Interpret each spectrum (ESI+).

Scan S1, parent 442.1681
- 424.158	47 = C24H26NO4S+
- 392.131	100 = C23H22NO3S+
- 374.121	14 = C23H20NO2S+
- 346.126	18 = C22H20NOS+
- 320.110	6 = C20H18NOS+
- 289.067	5
- 273.094	5 = C16H17O2S+
- 263.052	6 = C17H11OS+
- 255.083	6 = C16H15OS+
- 229.068	8 = C14H13OS+
- 227.089	5 = C15H15S+
- 222.059	16 = C11H12NO2S+
- 221.097	7
- 211.057	5 = C14H11S+
- 208.043	47 = C10H10NO2S+
- 206.027	10 = C10H8NO2S+
- 204.047	6 = C11H10NOS+
- 194.109	6
- 193.101	26 = C15H13+
- 190.032	19 = C10H8NOS+
- 185.095	6 = C13H13O+
- 185.041	5 = C12H9S+
- 183.117	5 = C14H15+
- 181.101	12 = C14H13+
- 178.078	5
- 178.032	10 = C9H8NOS+
- 169.101	5 = C13H13+
- 167.085	20 = C13H11+
- 157.101	11 = C12H13+
- 155.085	6 = C12H11+
- 143.085	15 = C11H11+
- 141.070	6 = C11H9+
- 137.006	33 = C7H5OS+
- 129.070	18 = C10H9+
- 117.000	5 = C4H5O2S+
- 100.022	6 = C4H6NS+
What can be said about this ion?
Ion C24H28NO5S+, likely [M+H]+ of C24H27NO5S; structure open. tR 4.6 min.

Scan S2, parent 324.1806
- 320.930	2
- 285.165	3
- 283.131	18
- 243.138	30 = C16H19O2+
- 225.127	13 = C16H17O+
- 217.182	2
- 217.122	65 = C14H17O2+
- 215.142	23 = C15H19O+
- 207.117	12 = C16H15+
- 199.111	4
- 197.132	61 = C15H17+
- 195.115	3
- 187.148	4 = C14H19+
- 181.101	100 = C14H13+
- 172.863	3
- 171.117	38 = C13H15+
- 169.101	16 = C13H13+
- 166.078	4
- 165.069	3
- 159.116	3
- 159.081	21 = C11H11O+
- 157.065	3
- 155.085	11 = C12H11+
- 143.086	12 = C11H11+
- 141.070	37 = C11H9+
- 133.101	56 = C10H13+
- 133.065	11 = C9H9O+
- 131.085	9 = C10H11+
- 129.069	25 = C10H9+
- 117.070	13 = C9H9+
- 115.054	2
- 113.060	14 = C6H9O2+
- 105.070	11 = C8H9+
- 84.960	2
- 83.049	3
Identity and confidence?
The ion is C17H26NO5+. tR 4.3 min.

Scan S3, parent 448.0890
- 430.134	4
- 430.079	5 = C21H20NO5S2+
- 416.064	44 = C20H18NO5S2+
- 412.066	4 = C21H18NO4S2+
- 398.051	25 = C20H16NO4S2+
- 370.056	30 = C19H16NO3S2+
- 369.049	6
- 343.219	4
- 228.009	15 = C9H8O5S+•
- 225.057	72
- 224.052	73 = C14H10NS+
- 223.062	100 = C12H15S2+
- 222.058	75 = C11H12NO2S+
- 211.821	4
- 211.041	50
- 210.037	63 = C13H8NS+
- 209.046	64 = C11H13S2+
- 209.026	36 = C10H9O3S+
- 208.043	62 = C10H10NO2S+
- 208.023	42
- 207.030	49 = C11H11S2+
- 206.027	57 = C10H8NO2S+
- 197.133	5
- 194.043	6
- 193.051	6
- 192.047	6 = C10H10NOS+
- 140.005	7
- 139.001	31
- 138.009	19
- 137.005	33 = C7H5OS+
- 130.978	6
- 120.069	3
Which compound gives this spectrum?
Ion C21H22NO6S2+, likely [M+H]+ of C21H21NO6S2; structure open. tR 4.8 min.

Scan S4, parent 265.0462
- 265.046	100 = C12H13N2OS2+ precursor
- 222.004	3 = C10H8NOS2+
- 205.043	4 = C10H9N2OS+
- 190.032	11 = C10H8NOS+
- 180.048	65 = C9H10NOS+
- 178.032	3
- 173.071	2
- 163.021	6 = C9H7OS+
- 146.009	21 = C5H8NS2+
- 137.005	31 = C7H5OS+
- 128.983	3 = C5H5S2+
- 120.044	6 = C7H6NO+
- 113.029	1
- 112.021	16 = C5H6NS+
- 100.021	49 = C4H6NS+
- 99.014	8
- 86.006	13 = C3H4NS+
- 82.065	2
- 80.050	2
Identity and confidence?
Ion C12H13N2OS2+, likely [M+H]+ of C12H12N2OS2; structure open. tR 4.5 min.
Possible structures for C12H12N2OS2 [M+H]+ (probability): Oc1ccccc1C1=NC(C2N=CCS2)CS1 (in silico), p=15% | not listed, p=85%

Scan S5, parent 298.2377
- 281.211	3 = C17H29O3+
- 263.200	100 = C17H27O2+
- 245.190	28 = C17H25O+
- 227.179	13 = C17H23+
- 217.195	2
- 207.138	7
- 203.179	7 = C15H23+
- 193.122	6
- 189.127	3
- 187.148	13
- 185.132	3
- 181.123	3
- 167.107	7
- 157.101	2
- 149.133	12 = C11H17+
- 147.117	3
- 145.101	2
- 135.117	10 = C10H15+
- 133.101	3 = C10H13+
- 131.086	2
- 121.101	8 = C9H13+
- 119.086	2 = C9H11+
- 115.076	3
- 109.101	3 = C8H13+
- 107.086	9 = C8H11+
- 105.070	2 = C8H9+
- 99.044	3
- 95.085	11 = C7H11+
- 81.070	4 = C6H9+
What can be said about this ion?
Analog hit: Oxandrolone | CC12COC(=O)CC1CCC1C2CCC2(C)C1CCC2(C)O | [M+NH4]+ | delta -26.0157 | -C2H2. (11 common, 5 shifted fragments) Likely C17H28O3, observed as [M+NH4]+. The formula is firmer than the structure. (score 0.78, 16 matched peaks). tR 4.8 min.

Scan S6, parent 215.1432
- 215.143	100 = C15H19O+ precursor
- 197.132	79 = C15H17+
- 187.149	3
- 182.109	9
- 173.096	10 = C12H13O+
- 171.117	13 = C13H15+
- 169.101	46 = C13H13+
- 168.093	8
- 159.117	4
- 159.080	18 = C11H11O+
- 157.101	18 = C12H13+
- 156.094	3
- 155.085	89 = C12H11+
- 145.101	16 = C11H13+
- 143.085	18 = C11H11+
- 141.070	35 = C11H9+
- 131.086	28 = C10H11+
- 129.070	36 = C10H9+
- 127.968	2
- 119.086	3
- 117.070	21 = C9H9+
- 115.054	2
- 95.085	2
- 91.054	5 = C7H7+
- 85.065	3
- 81.070	3
Best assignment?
The ion is C15H19O+. May be an in-source fragment of S2. tR 4.2 min.

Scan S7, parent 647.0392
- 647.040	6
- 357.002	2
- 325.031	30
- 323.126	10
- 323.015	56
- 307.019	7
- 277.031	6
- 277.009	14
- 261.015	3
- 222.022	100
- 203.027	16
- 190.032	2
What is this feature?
Unassigned. tR 4.3 min.

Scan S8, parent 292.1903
- 292.190	19 = C17H26NO3+ precursor
- 261.149	53 = C16H21O3+
- 243.138	25 = C16H19O2+
- 225.127	13 = C16H17O+
- 207.117	7 = C16H15+
- 199.139	4
- 197.132	100 = C15H17+
- 183.116	6 = C14H15+
- 169.102	13
- 157.101	4
- 155.085	19 = C12H11+
- 143.085	5 = C11H11+
- 141.070	17 = C11H9+
- 131.086	4
- 129.070	3
- 117.070	35 = C9H9+
- 85.028	36 = C4H5O2+
What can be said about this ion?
The ion is C17H26NO3+. tR 4.2 min.

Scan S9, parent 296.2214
- 237.185	100 = C15H25O2+
- 219.175	2
- 217.122	5
- 197.132	5 = C15H17+
- 185.117	22 = C10H17O3+
- 181.122	4
- 181.101	9
- 171.116	8
- 167.107	50 = C10H15O2+
- 155.106	6 = C9H15O2+
- 141.069	2
- 105.070	2
- 100.112	6 = C6H14N+
- 97.028	8 = C5H5O2+
Identity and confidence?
The ion is C17H30NO3+. tR 4.5 min.

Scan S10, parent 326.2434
- 326.243	20 = C17H32N3O3+ precursor
- 309.241	36 = C17H31N3O2+•
- 283.237	5 = C16H31N2O2+
- 277.190	6 = C16H25N2O2+
- 266.211	3
- 252.170	5 = C13H22N3O2+
- 251.212	2
- 249.196	2
- 239.163	8
- 236.212	7 = C14H26N3+
- 235.180	3
- 234.185	5 = C15H24NO+
- 206.190	3
- 192.175	3
- 180.149	100 = C10H18N3+
- 166.134	7 = C9H16N3+
- 111.079	9
- 110.071	9 = C5H8N3+
- 97.065	2
What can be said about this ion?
Ion C17H32N3O3+, likely [M+H]+ of C17H31N3O3; structure open. tR 4.4 min.

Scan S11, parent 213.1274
- 213.128	100 = C15H17O+ precursor
- 195.117	89 = C15H15+
- 185.133	8 = C14H17+
- 185.096	23 = C13H13O+
- 182.812	5
- 180.094	7
- 171.117	5 = C13H15+
- 169.101	12 = C13H13+
- 167.085	22 = C13H11+
- 165.070	7 = C13H9+
- 157.101	7 = C12H13+
- 145.064	6 = C10H9O+
- 143.085	22 = C11H11+
- 129.070	80 = C10H9+
- 117.070	7 = C9H9+
- 88.076	28
- 84.960	8
Which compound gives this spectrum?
The ion is C15H17O+. tR 4.1 min.

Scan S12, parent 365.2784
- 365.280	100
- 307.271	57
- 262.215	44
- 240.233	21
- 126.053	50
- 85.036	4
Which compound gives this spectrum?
Not annotated. tR 4.2 min.

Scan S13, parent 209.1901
- 209.190	100 = C14H25O+ precursor
- 191.179	9 = C14H23+
- 167.143	9 = C11H19O+
- 153.127	49 = C10H17O+
- 151.149	5 = C11H19+
- 150.066	1
- 149.133	4 = C11H17+
- 145.000	2
- 143.996	3
- 139.112	4 = C9H15O+
- 135.117	27 = C10H15+
- 125.986	2
- 125.096	34 = C8H13O+
- 123.117	3 = C9H15+
- 121.101	11 = C9H13+
- 113.096	2
- 111.117	2 = C8H15+
- 111.080	7 = C7H11O+
- 109.101	14 = C8H13+
- 107.085	15 = C8H11+
- 102.970	3
- 97.101	3 = C7H13+
- 97.065	6 = C6H9O+
- 95.085	33 = C7H11+
- 93.070	6 = C7H9+
- 85.963	2
- 85.101	9 = C6H13+
- 85.065	4 = C5H9O+
- 84.960	15
- 83.086	13 = C6H11+
- 83.049	3 = C5H7O+
- 81.070	5 = C6H9+
What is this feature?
The ion is C14H25O+. tR 4.6 min.
Possible structures for C14H26O2 [M+H-H2O]+ (probability): 2,4,7,9-Tetramethyl-5-decyne-4,7-diol, CC(C)CC(C)(O)C#CC(C)(O)CC(C)C, p=30% | not listed, p=70%

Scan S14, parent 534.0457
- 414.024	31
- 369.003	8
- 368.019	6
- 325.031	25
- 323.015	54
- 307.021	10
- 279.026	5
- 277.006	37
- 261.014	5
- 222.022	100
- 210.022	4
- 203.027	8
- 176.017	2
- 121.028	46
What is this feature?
Unassigned. tR 4.3 min.

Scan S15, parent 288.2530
- 209.190	9 = C14H25O+
- 191.179	28 = C14H23+
- 167.142	2
- 153.127	43 = C10H17O+
- 151.148	7 = C11H19+
- 149.133	10 = C11H17+
- 135.117	100 = C10H15+
- 125.096	12 = C8H13O+
- 123.117	2
- 121.101	21 = C9H13+
- 119.085	6 = C9H11+
- 111.080	8 = C7H11O+
- 109.101	44 = C8H13+
- 107.085	32 = C8H11+
- 105.070	2
- 97.101	5 = C7H13+
- 97.065	17 = C6H9O+
- 95.086	69 = C7H11+
- 93.070	14 = C7H9+
- 83.086	18 = C6H11+
- 81.070	5 = C6H9+
What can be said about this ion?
The ion is C16H34NO3+. tR 4.8 min.

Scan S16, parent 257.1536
- 257.153	8 = C17H21O2+ precursor
- 240.096	11
- 239.143	2
- 239.106	3
- 225.127	28 = C16H17O+
- 221.132	3
- 207.118	8 = C16H15+
- 199.112	100 = C14H15O+
- 197.133	14 = C15H17+
- 197.096	11 = C14H13O+
- 193.100	3
- 183.117	11 = C14H15+
- 179.085	2
- 169.101	7 = C13H13+
- 167.086	2
- 165.070	3
- 157.065	2
- 155.085	11 = C12H11+
- 143.085	7 = C11H11+
- 141.070	4 = C11H9+
- 129.070	2
- 109.101	3
What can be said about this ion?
The ion is C17H21O2+. tR 4.8 min.

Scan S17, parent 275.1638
- 257.153	13 = C17H21O2+
- 239.143	8 = C17H19O+
- 199.112	100 = C14H15O+
- 197.132	10 = C15H17+
- 187.111	3
Best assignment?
The ion is C17H23O3+. tR 4.8 min.

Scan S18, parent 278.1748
- 261.148	22 = C16H21O3+
- 243.138	16 = C16H19O2+
- 225.127	13 = C16H17O+
- 207.117	9 = C16H15+
- 197.132	100 = C15H17+
- 183.117	4
- 181.101	4
- 179.085	2
- 169.101	16 = C13H13+
- 159.081	3
- 157.101	3
- 155.085	29
- 143.085	5 = C11H11+
- 141.070	22 = C11H9+
- 131.085	7 = C10H11+
- 129.070	7 = C10H9+
- 117.070	32 = C9H9+
- 91.054	2
- 81.070	8 = C6H9+
Best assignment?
Ion C16H24NO3+, likely [M+NH4]+ of C16H20O3; structure open. tR 4.2 min.

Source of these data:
Species: Pseudomonas
MS platform: Q Exactive
Fraction: 1
Title: Fractions Pseudomonas
Tags: Bioactivity guided fractionation
